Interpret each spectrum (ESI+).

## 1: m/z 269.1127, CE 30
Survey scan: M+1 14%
84.081 = 100 C5H10N+
85.085 = 3
96.045 = 3
130.086 = 96 C6H12NO2+
131.090 = 4
136.062 = 13
140.034 = 9 C6H6NO3+
164.988 = 3
180.983 = 2
Call: The ion is C12H17N2O5+. Class: Carboxylic acids and derivatives. Elutes at 1.8 min.

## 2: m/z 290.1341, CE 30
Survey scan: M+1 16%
70.066 = 28 C4H8N+
78.107 = 5
84.081 = 100 C5H10N+
97.028 = 5 C5H5O2+
112.076 = 9 C6H10NO+
115.087 = 6 C5H11N2O+
122.925 = 8
128.071 = 28 C6H10NO2+
130.086 = 33 C6H12NO2+
144.066 = 10 C6H10NO3+
147.113 = 21 C6H15N2O2+
173.128 = 9 C8H17N2O2+
189.088 = 10 C7H13N2O4+
203.168 = 6
207.112 = 7
225.122 = 6
226.120 = 6
227.103 = 9 C10H15N2O4+ loss of CH5NO2
272.121 = 5
Call: Best ion formula, uncertain: C11H20N3O6+. Elutes at 2.0 min.

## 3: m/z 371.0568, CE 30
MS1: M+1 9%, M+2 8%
74.024 = 13 C2H4NO2+
91.058 = 3
116.016 = 3
120.011 = 23 C3H6NO2S+
120.066 = 2
122.027 = 26 C3H8NO2S+
129.996 = 5
142.032 = 2
148.060 = 15 C5H10NO4+
151.983 = 46
162.022 = 2
172.061 = 4 C7H10NO4+
204.032 = 40 C7H10NO4S+
206.048 = 6 C7H12NO4S+
222.043 = 25
236.004 = 3
241.031 = 6
250.038 = 100 C8H12NO6S+
251.041 = 6
252.053 = 37 C8H14NO6S+
325.051 = 3
371.057 = 7 precursor
Call: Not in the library, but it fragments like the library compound (CC(NC(CSSCC(N)C(=O)O)C(=O)O)C(=O)O) offset by +58.0055 = +C2H2O2. 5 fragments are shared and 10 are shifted. Ion C11H19N2O8S2+, neutral C11H18N2O8S2. The scaffold is a hypothesis. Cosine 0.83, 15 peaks. Elutes at 1.7 min.

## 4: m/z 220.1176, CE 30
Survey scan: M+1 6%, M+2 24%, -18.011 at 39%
72.081 = 8 C4H10N+
84.045 = 11 C4H6NO+
84.081 = 23 C5H10N+
86.097 = 8 C5H12N+
88.112 = 8 C5H14N+
90.055 = 38 C3H8NO2+
102.092 = 70 C5H12NO+
103.095 = 7
104.107 = 96 C5H14NO+
112.076 = 30 C6H10NO+
129.102 = 15
130.086 = 9 C6H12NO2+ loss of C3H6O3
132.102 = 6 C6H14NO2+ loss of C3H4O3
140.118 = 18
141.138 = 31
142.049 = 6 C6H8NO3+ loss of C3H10O2
144.102 = 16 C7H14NO2+ loss of C2H4O3
156.065 = 13 C7H10NO3+ loss of C2H8O2
162.076 = 8 C6H12NO4+ loss of C3H6O
202.071 = 17
203.102 = 21
220.118 = 100 precursor
Call: The ion is C9H18NO5+. Elutes at 1.8 min.

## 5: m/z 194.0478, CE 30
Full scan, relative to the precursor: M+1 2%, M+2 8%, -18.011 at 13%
60.045 = 4
72.045 = 3
84.081 = 3
86.990 = 4 C3H3OS+
90.055 = 9 C3H8NO2+
100.022 = 33 C4H6NS+ loss of C2H6O4
105.001 = 6 C3H5O2S+ loss of C3H7NO2
112.022 = 13 C5H6NS+ loss of CH6O4
118.032 = 6 C4H8NOS+ loss of C2H4O3
118.086 = 5 C5H12NO2+ loss of CO2S
130.032 = 18 C5H8NOS+ loss of CH2O2 + H2O
135.044 = 4
146.027 = 100 C5H8NO2S+ loss of CH4O2
147.031 = 3
148.043 = 11 C5H10NO2S+ loss of CH2O2
148.075 = 5
158.027 = 68 C6H8NO2S+ loss of 2 H2O
159.011 = 5 C6H7O3S+ loss of H2O + NH3
164.037 = 4 C5H10NO3S+ loss of CH2O
176.037 = 10 C6H10NO3S+ loss of H2O
177.054 = 7
194.049 = 17 precursor
Call: Ion C6H12NO4S+, likely [M+H]+ of C6H11NO4S; structure open. Class: Carboxylic acids and derivatives. Elutes at 1.7 min.
Chance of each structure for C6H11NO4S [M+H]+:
0.11 2-(1,2-dihydroxyethyl)-1,3-thiazolidine-4-carboxylic acid, O=C(O)C1CSC(C(O)CO)N1
0.89 other

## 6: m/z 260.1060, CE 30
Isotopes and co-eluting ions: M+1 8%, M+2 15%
60.081 = 13 C3H10N+
74.061 = 21 C3H8NO+
74.097 = 7 C4H12N+
84.045 = 9 C4H6NO+
85.029 = 12 C4H5O2+
98.984 = 19
102.092 = 6 C5H12NO+
103.087 = 10 C4H11N2O+
114.055 = 7 C5H8NO2+
127.050 = 7 C5H7N2O2+
131.081 = 59 C5H11N2O2+
143.027 = 6 C5H7N2OS+
144.102 = 7 C7H14NO2+
147.113 = 9 C6H15N2O2+
155.027 = 6
157.043 = 6 C6H9N2OS+
185.056 = 6
185.153 = 10
201.033 = 100 C7H9N2O3S+ loss of C3H9N
214.071 = 6
216.116 = 10 C9H18N3OS+ loss of CO2
260.105 = 41 precursor
Call: The ion is C10H18N3O3S+. Elutes at 2.0 min.

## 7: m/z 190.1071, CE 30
58.066 = 3
60.082 = 20 C3H10N+
62.061 = 4
84.081 = 6 C5H10N+
85.065 = 5 C5H9O+
112.076 = 20 C6H10NO+ loss of C2H6O3
113.059 = 3
126.091 = 17 C7H12NO+ loss of CH2O2 + H2O
128.951 = 3
129.054 = 3
130.049 = 3
131.070 = 10 C6H11O3+ loss of C2H5NO
144.102 = 7 C7H14NO2+ loss of CH2O2
146.961 = 4
149.023 = 97
149.940 = 4
150.027 = 5
154.086 = 31 C8H12NO2+ loss of 2 H2O
167.034 = 3
172.097 = 100 C8H14NO3+ loss of H2O
173.102 = 4
190.107 = 33 precursor
Call: The ion is C8H16NO4+. Elutes at 2.0 min.

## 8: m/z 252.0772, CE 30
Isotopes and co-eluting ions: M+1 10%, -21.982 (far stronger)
60.081 = 5 C3H10N+
102.091 = 3
120.102 = 26 C5H14NO2+
126.025 = 4
134.118 = 41
149.014 = 87 C5H6N2NaS+
165.009 = 100 C5H6N2NaOS+ loss of C4H9NO
166.012 = 3
178.041 = 37 C6H9N3NaS+ loss of C3H6O2
185.098 = 12
192.057 = 31 C7H11N3NaS+ loss of C2H4O2
193.004 = 10 C6H6N2NaO2S+ loss of C3H9N
193.064 = 7
205.927 = 4
208.052 = 5 C7H11N3NaOS+ loss of C2H4O
208.088 = 41 C8H15N3NaS+ loss of CO2
216.033 = 5
229.928 = 6
231.043 = 4
233.043 = 7
234.043 = 16
252.077 = 38 precursor
Call: Ion C9H15N3NaO2S+, likely [M+Na]+ of C9H15N3O2S; structure open. Class: Carboxylic acids and derivatives. Elutes at 1.7 min.
Chance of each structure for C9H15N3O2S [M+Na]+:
0.30 Ergothioneine, C[N+](C)(C)C(Cc1cnc([S-])[nH]1)C(=O)O
0.70 other

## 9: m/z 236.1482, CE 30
57.034 = 1 C3H5O+
58.066 = 2 C3H8N+
59.073 = 1
60.081 = 2 C3H10N+
75.045 = 1 C3H7O2+
87.044 = 1 C4H7O2+
104.107 = 1 C5H14NO+
118.086 = 4 C5H12NO2+
120.102 = 8 C5H14NO2+
131.070 = 1 C6H11O3+
131.085 = 2
236.149 = 100 precursor
Call: The ion is C10H22NO5+. Elutes at 1.7 min.
Chance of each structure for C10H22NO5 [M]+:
0.08 C[N+](C)(C)CC(=O)OCC(CO)(CO)CO (in silico)
0.07 C[N+](C)(C)CC(O)CC(=O)OCC(O)CO (in silico)
0.85 other

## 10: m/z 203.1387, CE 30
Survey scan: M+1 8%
60.045 = 1
60.081 = 37 C3H10N+
74.097 = 1
98.060 = 20 C5H8NO+
100.039 = 2 C4H6NO2+
102.055 = 1
116.071 = 4 C5H10NO2+ loss of C4H9NO
144.065 = 19 C6H10NO3+ loss of C3H9N
145.069 = 1
203.139 = 100 precursor
Call: The ion is C9H19N2O3+. Class: Carboxylic acids and derivatives. Elutes at 1.8 min.

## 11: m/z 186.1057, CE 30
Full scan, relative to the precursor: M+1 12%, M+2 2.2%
60.081 = 13 C3H10N+
126.055 = 1
127.032 = 34 C5H7N2S+ loss of C3H9N
128.037 = 1
186.106 = 100 precursor
Call: The ion is C8H16N3S+. Possibly formed in the source. Elutes at 1.7 min.

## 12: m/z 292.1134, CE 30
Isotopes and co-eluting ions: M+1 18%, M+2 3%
60.045 = 17 C2H6NO+
70.029 = 27 C3H4NO+
74.061 = 28 C3H8NO+
88.040 = 17 C3H6NO2+
102.055 = 23 C4H8NO2+
120.066 = 96 C4H10NO3+
127.050 = 27 C5H7N2O2+
130.050 = 27 C5H8NO3+
145.061 = 63 C5H9N2O3+
146.118 = 13 C7H16NO2+
157.061 = 16 C6H9N2O3+
159.076 = 100 C6H11N2O3+
173.056 = 30 C6H9N2O4+
175.071 = 66 C6H11N2O4+
177.087 = 31 C6H13N2O4+
203.066 = 12 C7H11N2O5+ loss of C3H7NO2
210.087 = 29 C9H12N3O3+ loss of CH6O4
228.098 = 20 C9H14N3O4+ loss of CH2O2 + H2O
256.093 = 75 C10H14N3O5+ loss of 2 H2O
257.075 = 19
268.890 = 15
274.104 = 17 C10H16N3O6+ loss of H2O
Call: Ion C10H18N3O7+, likely [M+H]+ of C10H17N3O7; structure open. Elutes at 1.8 min.
Chance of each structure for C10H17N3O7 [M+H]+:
0.11 Asp-Gly-Thr, CC(O)C(NC(=O)CNC(=O)C(N)CC(=O)O)C(=O)O
0.89 other

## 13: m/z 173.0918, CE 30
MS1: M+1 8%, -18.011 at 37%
70.066 = 100 C4H8N+
71.069 = 2
114.055 = 11 C5H8NO2+ loss of C2H5NO
128.071 = 5 C6H10NO2+ loss of CH3NO
149.940 = 4
173.092 = 31 precursor
Call: The ion is C7H13N2O3+. Possibly formed in the source. Elutes at 1.8 min.

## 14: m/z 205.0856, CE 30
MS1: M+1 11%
57.071 = 40 C4H9+
60.081 = 21
61.085 = 7
72.081 = 3
98.060 = 8
99.064 = 8
140.070 = 11
144.065 = 4
145.069 = 7
149.023 = 100 C8H5O3+ loss of C4H8
150.027 = 5
Call: The ion is C12H13O3+. Elutes at 1.9 min.

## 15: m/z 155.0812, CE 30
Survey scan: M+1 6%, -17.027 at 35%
72.938 = 1
109.076 = 3 C6H9N2+ loss of CH2O2
110.072 = 1
110.084 = 3
111.092 = 1 C6H11N2+ loss of CO2
113.964 = 2
131.974 = 1
137.071 = 1 C7H9N2O+ loss of H2O
155.081 = 100 precursor
Call: The ion is C7H11N2O2+. Elutes at 1.7 min.
Chance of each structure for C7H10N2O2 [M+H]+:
0.07 2-(3,5-dimethylimidazol-4-yl)acetic acid, Cc1ncn(C)c1CC(=O)O
0.03 2-(1,3-dimethylimidazol-1-ium-4-yl)acetate, Cn1cc(CC(=O)[O-])[n+](C)c1
0.90 other

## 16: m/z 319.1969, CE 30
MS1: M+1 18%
70.029 = 8 C3H4NO+
70.066 = 6 C4H8N+
84.045 = 7 C4H6NO+
84.081 = 36 C5H10N+
86.060 = 9 C4H8NO+
102.055 = 10 C4H8NO2+
127.050 = 18 C5H7N2O2+
127.086 = 14 C6H11N2O+
130.050 = 13 C5H8NO3+
130.086 = 56 C6H12NO2+
145.061 = 18 C5H9N2O3+
147.113 = 100 C6H15N2O2+
148.060 = 30 C5H10NO4+
170.045 = 6 C7H8NO4+
173.056 = 13 C6H9N2O4+
173.092 = 48 C7H13N2O3+
187.071 = 6 C7H11N2O4+
203.139 = 41 C9H19N2O3+
205.082 = 8 C7H13N2O5+
225.086 = 14
226.090 = 6
238.082 = 7
Call: Ion C13H27N4O5+, likely [M+H]+ of C13H26N4O5; structure open. Class: Carboxylic acids and derivatives. Elutes at 1.8 min.

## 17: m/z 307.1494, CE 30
76.022 = 21
81.034 = 15 C5H5O+
84.081 = 48 C5H10N+
86.061 = 50 C4H8NO+
97.029 = 15 C5H5O2+
112.050 = 27
112.076 = 96 C6H10NO+
120.066 = 8 C4H10NO3+
128.071 = 33 C6H10NO2+
129.102 = 12 C6H13N2O+
130.086 = 20 C6H12NO2+
159.076 = 16 C6H11N2O3+
162.022 = 18
175.107 = 22 C7H15N2O3+
179.048 = 14
207.113 = 45 C11H15N2O2+
225.123 = 43 C11H17N2O3+ loss of CH6O4
245.095 = 45
248.113 = 20 C10H18NO6+ loss of C2H5NO
253.118 = 100 C12H17N2O4+ loss of 3 H2O
263.106 = 7
289.139 = 17 C12H21N2O6+ loss of H2O
Call: Ion C12H23N2O7+, likely [M+H]+ of C12H22N2O7; structure open. Elutes at 1.8 min.

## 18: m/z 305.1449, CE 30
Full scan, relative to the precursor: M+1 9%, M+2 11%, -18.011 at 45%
70.066 = 51 C4H8N+
84.081 = 11 C5H10N+
102.055 = 26 C4H8NO2+
112.051 = 69 C4H6N3O+
115.086 = 24 C5H11N2O+
116.071 = 91 C5H10NO2+
130.050 = 11
130.086 = 14 C6H12NO2+
133.097 = 40 C5H13N2O2+
144.102 = 20
145.061 = 24 C5H9N2O3+
148.060 = 13 C5H10NO4+
158.092 = 26
159.076 = 28 C6H11N2O3+
162.112 = 51
172.072 = 20 C6H10N3O3+
173.055 = 9
190.082 = 40 C6H12N3O4+
242.114 = 17 C10H16N3O4+ loss of CH5NO2
260.125 = 20 C10H18N3O5+ loss of CH3NO
287.135 = 14 C11H19N4O5+ loss of H2O
305.145 = 100 precursor
Call: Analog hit: Argininosuccinic acid | N=C(NCCCC(N)C(=O)O)NC(CC(=O)O)C(=O)O | [M+H]+ | delta +14.0157 | +CH2. (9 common, 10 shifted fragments) That gives C11H20N4O6 ([M+H]+). The scaffold is a hypothesis. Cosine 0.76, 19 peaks. Elutes at 1.7 min.

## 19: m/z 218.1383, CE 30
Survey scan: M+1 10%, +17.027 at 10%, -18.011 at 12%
60.081 = 1 C3H10N+
70.066 = 2 C4H8N+
72.081 = 10 C4H10N+
84.081 = 2 C5H10N+
85.029 = 1 C4H5O2+
86.097 = 12 C5H12N+
87.105 = 5
88.112 = 10 C5H14N+
90.055 = 2 C3H8NO2+
102.092 = 5 C5H12NO+
112.076 = 2 C6H10NO+
113.024 = 5 C5H5O3+
116.071 = 5 C5H10NO2+
129.102 = 4
130.050 = 1 C5H8NO3+ loss of C5H12O
130.086 = 2 C6H12NO2+ loss of C4H8O2
144.102 = 1 C7H14NO2+ loss of C3H6O2
147.113 = 1
156.065 = 1 C7H10NO3+ loss of C3H10O
176.092 = 1 C7H14NO4+ loss of C3H6
202.071 = 1
218.138 = 100 precursor
Call: The ion is C10H20NO4+. Class: Carboxylic acids and derivatives. Elutes at 1.8 min.

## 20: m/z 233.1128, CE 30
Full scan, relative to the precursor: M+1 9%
84.081 = 40 C5H10N+
126.091 = 100 C7H12NO+
127.095 = 4
130.086 = 5 C6H12NO2+
143.118 = 4
170.081 = 35 C8H12NO3+ loss of CH5NO2
216.033 = 2
233.113 = 6 precursor
Call: Ion C9H17N2O5+, likely [M+H]+ of C9H16N2O5; structure open. Elutes at 2.0 min.
Chance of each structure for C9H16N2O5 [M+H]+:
0.24 2-amino-6-[(2-carboxyacetyl)amino]hexanoic acid, NC(CCCCNC(=O)CC(=O)O)C(=O)O
0.76 other

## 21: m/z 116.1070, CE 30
70.066 = 100 C4H8N+ loss of C2H6O
71.069 = 3
98.984 = 3
Call: The ion is C6H14NO+. Elutes at 1.7 min.

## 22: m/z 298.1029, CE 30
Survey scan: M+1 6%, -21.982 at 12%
95.061 = 3
109.076 = 3
147.091 = 2
175.087 = 3
192.113 = 100 C10H14N3O+
193.117 = 7
236.102 = 3
Call: Formula only (level 4): C12H15N3O6, [M+H]+. Elutes at 2.0 min.

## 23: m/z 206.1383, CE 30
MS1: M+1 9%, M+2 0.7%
55.019 = 2 C3H3O+
57.071 = 11 C4H9+
58.074 = 1
60.081 = 38 C3H10N+
69.034 = 5 C4H5O+
73.029 = 6 C3H5O2+
75.045 = 5 C3H7O2+
85.029 = 1
88.040 = 1
97.029 = 2 C5H5O2+
115.039 = 2
129.055 = 3 C6H9O3+ loss of C3H11NO
132.102 = 8 C6H14NO2+ loss of C3H6O2
142.086 = 1
147.065 = 23 C6H11O4+ loss of C3H9N
148.069 = 1
149.023 = 25
150.027 = 7
170.081 = 1
206.138 = 100 precursor
Call: The ion is C9H20NO4+. Elutes at 1.8 min.
Chance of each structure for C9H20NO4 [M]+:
0.10 C[N+](C)(C)CCC(=O)OCC(O)CO (in silico)
0.07 COC(=O)CC(O)C(O)C[N+](C)(C)C (in silico)
0.83 other

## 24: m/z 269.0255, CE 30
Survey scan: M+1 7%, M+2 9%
74.006 = 42 C2H4NS+
102.001 = 2
117.996 = 5 C3H4NO2S+
120.011 = 52 C3H6NO2S+
122.027 = 6 C3H8NO2S+
148.006 = 100 C4H6NO3S+
149.010 = 3
150.022 = 3
151.983 = 9 C3H6NO2S2+
153.999 = 4 C3H8NO2S2+
161.968 = 5 C4H4NO2S2+
177.999 = 16 C5H8NO2S2+ loss of C2H5NO3
179.978 = 8 C4H6NO3S2+ loss of C3H7NO2
223.020 = 12 C6H11N2O3S2+ loss of CH2O2
241.031 = 3
269.026 = 5 precursor
Call: Ion C7H13N2O5S2+, likely [M+H]+ of C7H12N2O5S2; structure open. Class: Carboxylic acids and derivatives. Elutes at 1.8 min.
Chance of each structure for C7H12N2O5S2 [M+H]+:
0.16 NC(CSSCC(NC=O)C(=O)O)C(=O)O (in silico)
0.84 other

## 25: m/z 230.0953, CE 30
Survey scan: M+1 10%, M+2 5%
60.081 = 35 C3H10N+ protonated trimethylamine
127.032 = 100 C5H7N2S+
128.036 = 3
186.106 = 61 C8H16N3S+ loss of CO2
187.109 = 3
230.095 = 14 precursor
Call: Level 2: Ergothioneine | C9H15N3O2S | [M+H]+ | C[N+](C)(C)C(Cc1c[nH]c(=S)[nH]1)C(=O)[O-]. (Organic acids and derivatives > Carboxylic acids and derivatives). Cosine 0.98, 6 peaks. Elutes at 1.7 min.

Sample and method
Organism: Mus musculus
Instrument: Thermo Q Exactive Orbitrap
Method: positive mode
Time: day 21 after surgery
Material: kidney
Treatment: sham surgery
Strain: C57BL/6
Dataset: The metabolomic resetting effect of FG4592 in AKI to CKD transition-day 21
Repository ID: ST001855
